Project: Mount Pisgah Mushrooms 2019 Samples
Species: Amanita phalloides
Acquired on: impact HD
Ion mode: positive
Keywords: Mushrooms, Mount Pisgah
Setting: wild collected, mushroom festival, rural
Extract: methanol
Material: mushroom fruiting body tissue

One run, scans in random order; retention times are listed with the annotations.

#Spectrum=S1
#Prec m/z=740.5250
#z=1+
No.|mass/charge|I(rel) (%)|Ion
1|95.0561|3|
2|121.0741|4|
3|135.0916|3|
4|149.1079|2|
5|261.2066|3|
6|265.2388|5|
7|304.2502|2|
8|308.2837|2|
9|335.2472|3|
10|599.5030|100|C39H67O4+
11|600.5061|45|
12|601.5094|10|
13|737.6149|3|
14|738.6227|4|
Annotation: phosphatidylethanolamine; PE 36:4; C41H74NO8P; [M+H]+. Eluted at 5.9 min.

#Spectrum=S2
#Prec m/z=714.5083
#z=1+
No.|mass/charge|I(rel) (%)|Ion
1|81.0365|3|
2|95.0576|5|
3|97.0707|4|
4|109.0722|2|
5|120.9377|2|
6|123.0916|4|
7|133.0739|3|
8|135.0909|4|
9|137.1056|4|
10|149.1100|3|
11|175.0120|3|
12|176.0474|2|
13|219.1933|3|
14|237.2034|6|
15|263.2261|4|
16|264.2286|2|
17|280.2473|2|
18|306.2663|3|
19|311.2452|3|
20|337.2656|3|
21|365.0920|3|
22|461.2004|3|
23|573.4864|100|C37H65O4+
24|574.4894|43|
25|575.4952|12|
26|576.5045|2|
27|597.4955|3|
28|598.4837|2|
29|599.4985|8|
30|601.5188|8|
31|602.5161|3|
32|619.4688|6|C34H68O7P+ (C5H5NO lost)
33|621.4763|2|
Annotation: [M+H]+ of PE 34:3, C39H72NO8P (rule-based lipid annotation). Eluted at 9.1 min.

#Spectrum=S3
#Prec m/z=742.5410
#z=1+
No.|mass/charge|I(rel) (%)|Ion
1|81.0373|2|
2|95.0547|3|
3|109.0724|3|
4|121.0744|3|
5|123.0905|3|
6|135.0915|3|
7|263.2229|4|C14H31O4+
8|265.2379|7|
9|306.2674|3|
10|308.2835|3|
11|337.2640|3|
12|339.2801|4|
13|474.3752|3|
14|475.3777|4|
15|599.5029|11|C39H67O4+
16|600.5067|5|
17|601.5187|100|C39H69O4+
18|602.5221|49|
19|603.5263|11|
20|738.6249|2|
21|739.6301|12|
22|740.6342|5|
Annotation: Lipid: PE 36:3 (C41H76NO8P, [M+H]+). Eluted at 6.7 min.

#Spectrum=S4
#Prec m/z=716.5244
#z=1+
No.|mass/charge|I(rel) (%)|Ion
1|81.0387|2|
2|83.0539|2|
3|95.0553|5|
4|109.0722|3|
5|120.9380|2|
6|121.0744|6|
7|123.0899|3|
8|135.0911|6|
9|137.1066|2|
10|149.1084|3|
11|219.1930|3|
12|237.2057|5|
13|247.2262|2|
14|265.2384|8|
15|266.2421|2|
16|280.2506|2|
17|308.2831|4|
18|311.2474|2|
19|339.2794|4|
20|573.4866|6|C37H65O4+
21|574.4895|3|
22|575.5017|100|C37H67O4+
23|576.5053|42|
24|577.5112|10|
25|599.5024|29|
26|600.5061|13|
27|601.5107|3|
28|621.4869|8|C34H70O7P+ (C5H5NO lost)
29|622.4911|2|
Annotation: phosphatidylethanolamine; PE 34:2; C39H74NO8P; [M+H]+. Eluted at 6.7 min.

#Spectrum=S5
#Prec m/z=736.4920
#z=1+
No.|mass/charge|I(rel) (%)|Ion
1|81.0376|2|
2|95.0552|4|
3|109.0728|3|
4|123.0899|3|
5|163.9860|4|
6|236.1332|2|
7|263.2226|7|C14H31O4+
8|306.2670|5|
9|337.2628|5|
10|474.3762|7|
11|475.3803|2|
12|500.3915|2|
13|595.4662|2|
14|599.5029|100|C37H68NaO4+
15|600.5058|24|
Annotation: Lipid PE 34:3 (C39H72NO8P, [M+Na]+); chains and positions are not fixed. This ion alone may not settle the call. Eluted at 9.2 min.
